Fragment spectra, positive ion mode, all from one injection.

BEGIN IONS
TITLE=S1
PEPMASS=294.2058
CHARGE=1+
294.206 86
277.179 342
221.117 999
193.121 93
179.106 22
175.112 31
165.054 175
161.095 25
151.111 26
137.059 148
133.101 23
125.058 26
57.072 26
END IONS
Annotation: Ion formula C17H28NO3+; adduct and structure open. Observed at 50 s.
Fragment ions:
  137.059 C8H9O2+
  165.054 C9H9O3+
  193.121 C12H17O2+
  221.117 C13H17O3+ (C4H11N lost)
  277.179 C17H25O3+ (NH3 lost)
  294.206 C17H28NO3+ (precursor)

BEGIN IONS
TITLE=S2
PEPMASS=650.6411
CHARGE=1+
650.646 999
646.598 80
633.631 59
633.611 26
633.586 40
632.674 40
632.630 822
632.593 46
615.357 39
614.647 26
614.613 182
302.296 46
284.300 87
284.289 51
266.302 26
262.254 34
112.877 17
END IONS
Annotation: Likely formula C42H83NO3 ([M+H]+, ion C42H84NO3+). Class: Sphingolipids. Observed at 524 s.
Fragment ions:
  262.254 C18H32N+
  632.630 C42H82NO2+ (H2O lost)
  650.646 C42H84NO3+ (precursor)

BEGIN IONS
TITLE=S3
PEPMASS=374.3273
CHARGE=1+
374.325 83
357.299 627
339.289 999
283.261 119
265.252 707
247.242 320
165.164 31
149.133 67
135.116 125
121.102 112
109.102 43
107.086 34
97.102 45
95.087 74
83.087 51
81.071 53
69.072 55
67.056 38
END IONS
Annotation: Ion formula C21H44NO4+; adduct and structure open. Class: Glycerolipids. Observed at 170 s.
Fragment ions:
  97.102 C7H13+
  109.102 C8H13+
  121.102 C9H13+
  135.116 C10H15+
  149.133 C11H17+
  247.242 C18H31+
  265.252 C18H33O+
  339.289 C21H39O3+ (H2O + NH3 lost)
  357.299 C21H41O4+ (NH3 lost)
  374.325 C21H44NO4+ (precursor)

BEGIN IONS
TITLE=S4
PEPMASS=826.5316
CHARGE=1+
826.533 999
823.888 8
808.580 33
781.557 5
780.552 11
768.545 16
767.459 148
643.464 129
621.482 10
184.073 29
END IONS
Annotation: Likely formula C46H78NO8P ([M+Na]+, ion C46H78NNaO8P+). Class: Glycerophospholipids. Observed at 339 s.
Fragment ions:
  767.459 C43H69NaO8P+ (C3H9N lost)
  826.533 C46H78NNaO8P+ (precursor)

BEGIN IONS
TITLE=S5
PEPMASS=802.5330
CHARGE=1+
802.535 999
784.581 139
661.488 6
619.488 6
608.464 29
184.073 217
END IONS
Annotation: Lipid: PC 38:8 (C46H76NO8P, [M+H]+). Observed at 304 s.
Fragment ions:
  184.073 C5H15NO4P+
  802.535 C46H77NO8P+ (precursor)

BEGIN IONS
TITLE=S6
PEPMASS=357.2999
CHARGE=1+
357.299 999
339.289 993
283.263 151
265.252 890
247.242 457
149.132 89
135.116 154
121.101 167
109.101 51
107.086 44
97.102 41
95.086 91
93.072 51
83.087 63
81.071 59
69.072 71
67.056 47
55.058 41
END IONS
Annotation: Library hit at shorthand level: MG 18:1 | C21H40O4 | [M+H]+. Double-bond position and branching are not determined. Class: monoacylglycerol. Co-elutes with S3, which gives this ion as a fragment: possibly formed in the source. Observed at 168 s.
Fragment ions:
  95.086 C7H11+
  97.102 C7H13+
  107.086 C8H11+
  109.101 C8H13+
  121.101 C9H13+
  135.116 C10H15+
  149.132 C11H17+
  247.242 C18H31+
  265.252 C18H33O+ (C3H8O3 lost)
  283.263 C18H35O2+ (C3H6O2 lost)
  339.289 C21H39O3+ (H2O lost)
  357.299 C21H41O4+ (precursor)

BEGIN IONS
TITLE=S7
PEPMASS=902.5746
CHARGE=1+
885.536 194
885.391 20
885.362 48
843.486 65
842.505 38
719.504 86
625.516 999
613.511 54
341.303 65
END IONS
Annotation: Fragments are those of a phosphatidylinositol. Mass fits PI 38:5, C47H81O13P, as [M+NH4]+. Observed at 344 s.
Fragment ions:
  341.303 C21H41O3+

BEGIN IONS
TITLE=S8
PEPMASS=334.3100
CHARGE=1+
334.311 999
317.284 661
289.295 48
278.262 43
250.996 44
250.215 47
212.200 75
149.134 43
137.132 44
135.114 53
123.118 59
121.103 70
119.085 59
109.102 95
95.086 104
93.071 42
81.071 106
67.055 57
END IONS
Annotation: Ion formula C22H40NO+; adduct and structure open. Observed at 211 s.
Fragment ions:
  67.055 C5H7+
  93.071 C7H9+
  95.086 C7H11+
  119.085 C9H11+
  137.132 C10H17+
  149.134 C11H17+
  212.200 C13H26NO+
  250.215 C16H28NO+ (C6H12 lost)
  317.284 C22H37O+ (NH3 lost)
  334.311 C22H40NO+ (precursor)

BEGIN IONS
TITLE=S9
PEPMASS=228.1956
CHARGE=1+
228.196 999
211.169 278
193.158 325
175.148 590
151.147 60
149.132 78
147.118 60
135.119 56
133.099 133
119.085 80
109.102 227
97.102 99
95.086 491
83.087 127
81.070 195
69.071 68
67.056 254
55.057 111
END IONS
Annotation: Ion formula C13H26NO2+; adduct and structure open. Class: Fatty Acyls. Observed at 186 s.
Fragment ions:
  81.070 C6H9+
  95.086 C7H11+
  97.102 C7H13+
  119.085 C9H11+
  147.118 C11H15+ (C2H11NO2 lost)
  149.132 C11H17+ (C2H9NO2 lost)
  175.148 C13H19+ (2 H2O + NH3 lost)
  193.158 C13H21O+ (H2O + NH3 lost)
  211.169 C13H23O2+ (NH3 lost)
  228.196 C13H26NO2+ (precursor)

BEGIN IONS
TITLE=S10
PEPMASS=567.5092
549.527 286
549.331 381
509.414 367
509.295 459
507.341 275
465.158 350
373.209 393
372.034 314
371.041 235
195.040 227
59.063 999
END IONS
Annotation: No annotation. Observed at 328 s.

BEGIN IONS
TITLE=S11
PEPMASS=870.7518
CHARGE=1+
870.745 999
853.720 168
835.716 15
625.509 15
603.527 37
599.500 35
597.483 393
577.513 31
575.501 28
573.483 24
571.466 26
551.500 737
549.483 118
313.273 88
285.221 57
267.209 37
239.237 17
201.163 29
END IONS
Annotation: Level 4: C55H100NO6+. Observed at 613 s.
Fragment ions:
  267.209 C20H27+
  285.221 C20H29O+
  313.273 C19H37O3+
  551.500 C35H67O4+
  599.500 C39H67O4+
  870.745 C55H100NO6+ (precursor)

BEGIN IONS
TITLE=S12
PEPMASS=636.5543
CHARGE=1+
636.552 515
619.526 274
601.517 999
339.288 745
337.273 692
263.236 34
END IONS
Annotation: Level 3: DG 18:1_18:2 | C39H70O5 | [M+NH4]+. Chain lengths come from the fragments; sn-positions and double-bond positions are open. Observed at 462 s.
Fragment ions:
  337.273 C21H37O3+
  339.288 C21H39O3+
  601.517 C39H69O4+ (H2O + NH3 lost)
  619.526 C39H71O5+ (NH3 lost)
  636.552 C39H74NO5+ (precursor)

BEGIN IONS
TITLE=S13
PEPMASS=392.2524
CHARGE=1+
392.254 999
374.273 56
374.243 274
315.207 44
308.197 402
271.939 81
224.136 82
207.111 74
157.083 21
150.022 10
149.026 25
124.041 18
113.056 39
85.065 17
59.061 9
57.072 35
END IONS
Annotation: Likely formula C21H33N3O4 ([M+H]+, ion C21H34N3O4+). Class: Benzene and substituted derivatives. Observed at 60 s.
Structure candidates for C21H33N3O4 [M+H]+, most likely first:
  CC(C)(C)C(=O)Nc1cc(NC(=O)C(C)(C)C)c(O)c(NC(=O)C(C)(C)C)c1 (in silico): 4%
  CC(C)CC(=O)Nc1cc(NC(=O)CC(C)C)c(O)c(NC(=O)CC(C)C)c1 (in silico): 4%
  CCCCC(=O)Nc1cc(NC(=O)CCCC)c(O)c(NC(=O)CCCC)c1 (in silico): 3%
  other: 89%
Fragment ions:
  85.065 C5H9O+
  207.111 C11H15N2O2+
  308.197 C16H26N3O3+ (C5H8O lost)
  315.207 C19H27N2O2+ (C2H7NO2 lost)
  374.243 C21H32N3O3+ (H2O lost)
  392.254 C21H34N3O4+ (precursor)

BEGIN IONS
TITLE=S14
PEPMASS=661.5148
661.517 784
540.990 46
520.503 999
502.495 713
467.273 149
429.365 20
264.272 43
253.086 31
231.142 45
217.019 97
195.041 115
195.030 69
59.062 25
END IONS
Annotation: Unknown. Observed at 361 s.

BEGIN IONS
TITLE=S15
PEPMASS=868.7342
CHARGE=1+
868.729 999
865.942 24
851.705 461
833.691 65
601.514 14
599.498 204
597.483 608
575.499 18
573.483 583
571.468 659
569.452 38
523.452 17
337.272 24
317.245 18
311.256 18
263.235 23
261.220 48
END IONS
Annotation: Level 4: C55H98NO6+. Observed at 591 s.
Fragment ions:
  261.220 C18H29O+
  868.729 C55H98NO6+ (precursor)

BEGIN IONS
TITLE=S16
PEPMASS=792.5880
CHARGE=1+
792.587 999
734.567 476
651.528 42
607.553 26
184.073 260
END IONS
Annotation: [M+H]+ of PC O-38:6, C46H82NO7P (rule-based lipid annotation). Observed at 391 s.
Fragment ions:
  184.073 C5H15NO4P+
  792.587 C46H83NO7P+ (precursor)

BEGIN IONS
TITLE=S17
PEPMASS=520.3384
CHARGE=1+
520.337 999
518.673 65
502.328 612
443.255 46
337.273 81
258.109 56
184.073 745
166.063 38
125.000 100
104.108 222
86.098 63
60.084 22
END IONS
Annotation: Fragments are those of a lysophosphatidylcholine. Mass fits LPC 18:2, C26H50NO7P, as [M+H]+. The chain is known only by its carbons and double bonds. Observed at 79 s.
Fragment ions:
  125.000 C2H6O4P+
  166.063 C5H13NO3P+
  184.073 C5H15NO4P+
  258.109 C8H21NO6P+
  337.273 C21H37O3+
  443.255 C23H40O6P+ (C3H11NO lost)
  502.328 C26H49NO6P+ (H2O lost)
  520.337 C26H51NO7P+ (precursor)

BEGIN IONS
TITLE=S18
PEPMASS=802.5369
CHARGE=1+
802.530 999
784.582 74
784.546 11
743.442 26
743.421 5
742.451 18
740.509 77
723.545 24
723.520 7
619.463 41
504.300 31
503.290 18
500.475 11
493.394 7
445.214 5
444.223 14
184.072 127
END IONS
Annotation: PC 38:8, C46H76NO8P, [M+H]+; phosphatidylcholine by its class-specific fragments. Observed at 316 s.
Fragment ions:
  184.072 C5H15NO4P+
  445.214 C25H34O5P+
  503.290 C29H44O5P+
  504.300 C29H45O5P+•
  802.530 C46H77NO8P+ (precursor)

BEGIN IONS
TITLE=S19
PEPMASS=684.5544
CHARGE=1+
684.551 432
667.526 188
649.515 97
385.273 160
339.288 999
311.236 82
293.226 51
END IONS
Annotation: DG 18:1_22:6, C43H70O5, [M+NH4]+; diacylglycerol by its class-specific fragments. Observed at 455 s.
Fragment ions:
  293.226 C22H29+
  311.236 C22H31O+
  339.288 C21H39O3+
  385.273 C25H37O3+
  649.515 C43H69O4+ (H2O + NH3 lost)
  667.526 C43H71O5+ (NH3 lost)
  684.551 C43H74NO5+ (precursor)

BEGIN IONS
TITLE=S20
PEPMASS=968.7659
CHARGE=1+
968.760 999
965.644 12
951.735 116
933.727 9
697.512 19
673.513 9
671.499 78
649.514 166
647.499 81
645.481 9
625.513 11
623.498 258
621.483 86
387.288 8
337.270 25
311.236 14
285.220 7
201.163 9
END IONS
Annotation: Level 4: C63H102NO6+. Observed at 592 s.
Fragment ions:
  311.236 C22H31O+
  968.760 C63H102NO6+ (precursor)

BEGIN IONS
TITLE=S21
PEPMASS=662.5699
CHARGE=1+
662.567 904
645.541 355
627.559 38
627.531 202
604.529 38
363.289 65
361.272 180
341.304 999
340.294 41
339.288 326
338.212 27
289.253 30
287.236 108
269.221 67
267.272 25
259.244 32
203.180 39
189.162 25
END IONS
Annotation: diacylglycerol; DG 38:4; C41H72O5; [M+NH4]+. Sum composition; the individual chains are not resolved. Observed at 486 s.
Fragment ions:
  287.236 C20H31O+
  339.288 C21H39O3+
  341.304 C21H41O3+
  361.272 C23H37O3+
  363.289 C23H39O3+
  627.531 C41H71O4+ (H2O + NH3 lost)
  662.567 C41H76NO5+ (precursor)

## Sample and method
Organism or sample type: Mus musculus
Method: positive ion mode
Genotype: db/db diabetic
Material: Plasma
Health: diabetic
Title: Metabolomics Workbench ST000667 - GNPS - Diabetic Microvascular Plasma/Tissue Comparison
